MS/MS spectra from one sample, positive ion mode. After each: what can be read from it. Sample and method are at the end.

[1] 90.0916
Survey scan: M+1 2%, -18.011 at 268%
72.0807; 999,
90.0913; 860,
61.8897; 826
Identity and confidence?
C4H12NO+; most likely C4H11NO as [M+H]+. No structure assigned. RT 787 s. Collision energy 30.
Annotated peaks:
  90.0913: precursor
  72.0807: C4H10N+ (loss of H2O)
Chance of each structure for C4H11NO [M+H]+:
  0.20 Dimethylethanolamine, CN(C)CCO
  0.05 2-(ethylamino)ethanol, CCNCCO
  0.75 something else

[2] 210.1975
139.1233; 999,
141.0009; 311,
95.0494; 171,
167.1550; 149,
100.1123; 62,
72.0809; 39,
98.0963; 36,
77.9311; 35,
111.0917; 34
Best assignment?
Composition C12H24N3+; not identified further. RT 785 s. Collision energy 30.
Annotated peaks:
  167.1550: C10H19N2+ (loss of C2H5N)
  139.1233: C8H15N2+ (loss of C4H9N)
  100.1123: C6H14N+ (loss of C6H10N2)

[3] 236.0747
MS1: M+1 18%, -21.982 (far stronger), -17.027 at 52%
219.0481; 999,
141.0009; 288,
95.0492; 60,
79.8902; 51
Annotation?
[M+NH4]+ of C12H10O2S: Diphenylsulfone, O=S(=O)(c1ccccc1)c1ccccc1. Class: Benzene and substituted derivatives. RT 788 s. Collision energy 30.
Annotated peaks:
  219.0481: C12H11O2S+ (loss of NH3)
  141.0009: C6H5O2S+ (loss of C6H9N)
  95.0492: C6H7O+ (loss of C6H7NOS)
Chance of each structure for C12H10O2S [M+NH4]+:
  0.95 Diphenylsulfone, O=S(=O)(c1ccccc1)c1ccccc1
  0.05 something else

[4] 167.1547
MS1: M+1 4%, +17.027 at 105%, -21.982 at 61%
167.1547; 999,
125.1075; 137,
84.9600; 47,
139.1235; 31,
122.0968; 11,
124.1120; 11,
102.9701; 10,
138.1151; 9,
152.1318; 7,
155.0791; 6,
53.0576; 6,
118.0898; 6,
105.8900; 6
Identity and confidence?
Composition C10H19N2+; not identified further. RT 786 s. Collision energy 30.
Annotated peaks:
  167.1547: precursor
  139.1235: C8H15N2+ (loss of C2H4)
  125.1075: C7H13N2+ (loss of C3H6)
  124.1120: C8H14N+ (loss of C2H5N)
  122.0968: C8H12N+ (loss of C2H7N)

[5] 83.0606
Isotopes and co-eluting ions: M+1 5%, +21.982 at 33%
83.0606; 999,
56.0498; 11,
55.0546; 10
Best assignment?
C4H7N2+; most likely C4H6N2 as [M+H]+. No structure assigned. RT 787 s. Collision energy 30.
Annotated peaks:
  83.0606: precursor
  56.0498: C3H6N+ (loss of HCN)
Chance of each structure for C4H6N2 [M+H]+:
  0.35 Fomepizole, Cc1cn[nH]c1
  0.05 4-methylimidazole, Cc1cnc[nH]1
  0.04 N-methylpyrazole, Cn1cccn1
  0.03 5-methyl-1H-pyrazole, Cc1ccn[nH]1
  0.03 1-Methylimidazole, Cn1ccnc1
  0.50 something else

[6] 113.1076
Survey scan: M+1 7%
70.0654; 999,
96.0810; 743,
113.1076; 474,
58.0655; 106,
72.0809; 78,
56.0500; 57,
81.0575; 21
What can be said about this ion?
Composition C6H13N2+; not identified further. RT 788 s. Collision energy 30.
Annotated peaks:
  113.1076: precursor
  96.0810: C6H10N+ (loss of NH3)
  72.0809: C4H10N+ (loss of C2H3N)
  70.0654: C4H8N+ (loss of C2H5N)
  58.0655: C3H8N+ (loss of C3H5N)
  56.0500: C3H6N+ (loss of C3H7N)

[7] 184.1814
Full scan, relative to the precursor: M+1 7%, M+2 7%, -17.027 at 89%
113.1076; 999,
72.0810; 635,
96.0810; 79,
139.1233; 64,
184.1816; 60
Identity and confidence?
Composition C10H22N3+; not identified further. RT 785 s. Collision energy 30.
Annotated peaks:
  184.1816: precursor
  139.1233: C8H15N2+ (loss of C2H7N)
  113.1076: C6H13N2+ (loss of C4H9N)
  96.0810: C6H10N+ (loss of C4H12N2)
  72.0810: C4H10N+ (loss of C6H12N2)

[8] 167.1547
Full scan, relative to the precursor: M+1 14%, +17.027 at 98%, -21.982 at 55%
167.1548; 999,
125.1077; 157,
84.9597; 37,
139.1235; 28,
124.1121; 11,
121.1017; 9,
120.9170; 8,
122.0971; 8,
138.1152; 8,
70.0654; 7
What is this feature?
Composition C10H19N2+; not identified further. RT 789 s. Collision energy 30.
Annotated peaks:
  167.1548: precursor
  139.1235: C8H15N2+ (loss of C2H4)
  125.1077: C7H13N2+ (loss of C3H6)
  124.1121: C8H14N+ (loss of C2H5N)
  122.0971: C8H12N+ (loss of C2H7N)
  121.1017: C9H13+ (loss of CH6N2)
  70.0654: C4H8N+ (loss of C6H11N)

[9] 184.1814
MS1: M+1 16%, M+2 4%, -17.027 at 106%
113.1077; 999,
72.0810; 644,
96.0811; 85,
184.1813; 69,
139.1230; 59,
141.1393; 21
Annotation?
Composition C10H22N3+; not identified further. RT 788 s. Collision energy 30.
Annotated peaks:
  184.1813: precursor
  139.1230: C8H15N2+ (loss of C2H7N)
  113.1077: C6H13N2+ (loss of C4H9N)
  96.0811: C6H10N+ (loss of C4H12N2)
  72.0810: C4H10N+ (loss of C6H12N2)

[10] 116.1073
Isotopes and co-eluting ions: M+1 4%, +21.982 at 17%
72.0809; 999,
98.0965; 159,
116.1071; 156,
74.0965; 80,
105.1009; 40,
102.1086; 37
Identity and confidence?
Composition C6H14NO+; not identified further. RT 783 s. Collision energy 30.
Annotated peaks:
  116.1071: precursor
  98.0965: C6H12N+ (loss of H2O)
  74.0965: C4H12N+ (loss of C2H2O)
  72.0809: C4H10N+ (loss of C2H4O)

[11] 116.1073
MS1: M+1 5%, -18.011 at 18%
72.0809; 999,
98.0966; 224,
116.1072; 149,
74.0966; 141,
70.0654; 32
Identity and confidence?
Composition C6H14NO+; not identified further. RT 787 s. Collision energy 30.
Annotated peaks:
  116.1072: precursor
  98.0966: C6H12N+ (loss of H2O)
  74.0966: C4H12N+ (loss of C2H2O)
  72.0809: C4H10N+ (loss of C2H4O)

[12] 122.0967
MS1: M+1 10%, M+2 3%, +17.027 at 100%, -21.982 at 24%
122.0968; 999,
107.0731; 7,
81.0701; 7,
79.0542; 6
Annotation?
Composition C8H12N+; not identified further. RT 786 s. Collision energy 30.
Annotated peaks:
  122.0968: precursor
  107.0731: C7H9N+•
  81.0701: C6H9+ (loss of C2H3N)
  79.0542: C6H7+ (loss of C2H5N)

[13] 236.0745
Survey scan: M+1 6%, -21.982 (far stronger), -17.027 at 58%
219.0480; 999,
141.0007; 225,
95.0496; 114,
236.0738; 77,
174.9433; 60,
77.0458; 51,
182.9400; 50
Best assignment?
[M+NH4]+ of C12H10O2S: Diphenylsulfone, O=S(=O)(c1ccccc1)c1ccccc1. RT 785 s. Collision energy 30.
Annotated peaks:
  236.0738: precursor
  219.0480: C12H11O2S+ (loss of NH3)
  141.0007: C6H5O2S+ (loss of C6H9N)
  95.0496: C6H7O+ (loss of C6H7NOS)
Chance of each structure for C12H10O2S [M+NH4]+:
  0.95 Diphenylsulfone, O=S(=O)(c1ccccc1)c1ccccc1
  0.05 something else

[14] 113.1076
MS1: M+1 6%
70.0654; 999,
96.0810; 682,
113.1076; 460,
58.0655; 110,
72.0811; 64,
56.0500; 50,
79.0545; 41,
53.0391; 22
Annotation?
Composition C6H13N2+; not identified further. RT 784 s. Collision energy 30.
Annotated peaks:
  113.1076: precursor
  96.0810: C6H10N+ (loss of NH3)
  72.0811: C4H10N+ (loss of C2H3N)
  70.0654: C4H8N+ (loss of C2H5N)
  58.0655: C3H8N+ (loss of C3H5N)
  56.0500: C3H6N+ (loss of C3H7N)

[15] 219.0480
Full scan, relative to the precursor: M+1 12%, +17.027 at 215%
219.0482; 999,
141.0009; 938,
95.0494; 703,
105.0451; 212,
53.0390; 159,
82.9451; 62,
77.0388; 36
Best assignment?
C12H11O2S+; most likely C12H10O2S as [M+H]+. No structure assigned. Class: Benzene and substituted derivatives. RT 788 s. Collision energy 30.
Annotated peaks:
  219.0482: precursor
  141.0009: C6H5O2S+ (loss of C6H6)
  95.0494: C6H7O+ (loss of C6H4OS)
  53.0390: C4H5+ (loss of C8H6O2S)
Chance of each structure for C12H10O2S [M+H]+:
  0.47 Diphenylsulfone, O=S(=O)(c1ccccc1)c1ccccc1
  0.53 something else

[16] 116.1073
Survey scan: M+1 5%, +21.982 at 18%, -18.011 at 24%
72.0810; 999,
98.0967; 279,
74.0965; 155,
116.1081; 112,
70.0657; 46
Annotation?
Composition C6H14NO+; not identified further. RT 790 s. Collision energy 30.
Annotated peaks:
  116.1081: precursor
  98.0967: C6H12N+ (loss of H2O)
  74.0965: C4H12N+ (loss of C2H2O)
  72.0810: C4H10N+ (loss of C2H4O)
  70.0657: C4H8N+ (loss of C2H6O)

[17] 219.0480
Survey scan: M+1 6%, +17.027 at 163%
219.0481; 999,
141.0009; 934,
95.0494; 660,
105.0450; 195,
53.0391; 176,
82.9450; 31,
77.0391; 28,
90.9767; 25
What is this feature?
C12H11O2S+; most likely C12H10O2S as [M+H]+. No structure assigned. RT 784 s. Collision energy 30.
Annotated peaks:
  219.0481: precursor
  141.0009: C6H5O2S+ (loss of C6H6)
  95.0494: C6H7O+ (loss of C6H4OS)
  53.0391: C4H5+ (loss of C8H6O2S)
Chance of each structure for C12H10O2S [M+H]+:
  0.47 Diphenylsulfone, O=S(=O)(c1ccccc1)c1ccccc1
  0.53 something else

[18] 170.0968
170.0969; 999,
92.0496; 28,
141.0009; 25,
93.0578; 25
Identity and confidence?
Composition C12H12N+; not identified further. RT 786 s. Collision energy 30.
Annotated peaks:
  170.0969: precursor
  93.0578: C6H7N+•
  92.0496: C6H6N+ (loss of C6H6)

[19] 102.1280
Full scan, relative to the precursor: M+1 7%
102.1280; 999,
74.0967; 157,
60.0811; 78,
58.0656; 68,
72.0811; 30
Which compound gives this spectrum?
C6H16N+; most likely C6H15N as [M+H]+. No structure assigned. RT 788 s. Collision energy 30.
Annotated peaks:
  102.1280: precursor
  74.0967: C4H12N+ (loss of C2H4)
  72.0811: C4H10N+ (loss of C2H6)
  60.0811: C3H10N+ (loss of C3H6)
  58.0656: C3H8N+ (loss of C3H8)
Chance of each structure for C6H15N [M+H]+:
  0.39 Dipropylamine, CCCNCCC
  0.07 Triethylamine, CCN(CC)CC
  0.54 something else

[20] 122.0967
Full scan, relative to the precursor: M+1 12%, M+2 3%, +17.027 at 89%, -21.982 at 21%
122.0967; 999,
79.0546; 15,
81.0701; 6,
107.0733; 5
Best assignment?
Composition C8H12N+; not identified further. RT 789 s. Collision energy 30.
Annotated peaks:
  122.0967: precursor
  107.0733: C7H9N+•
  81.0701: C6H9+ (loss of C2H3N)
  79.0546: C6H7+ (loss of C2H5N)

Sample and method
MS platform: Thermo Q Exactive Plus Orbitrap
Method: HILIC, positive mode
Run type: pooled QC
Run details: material: Jejunum
Title: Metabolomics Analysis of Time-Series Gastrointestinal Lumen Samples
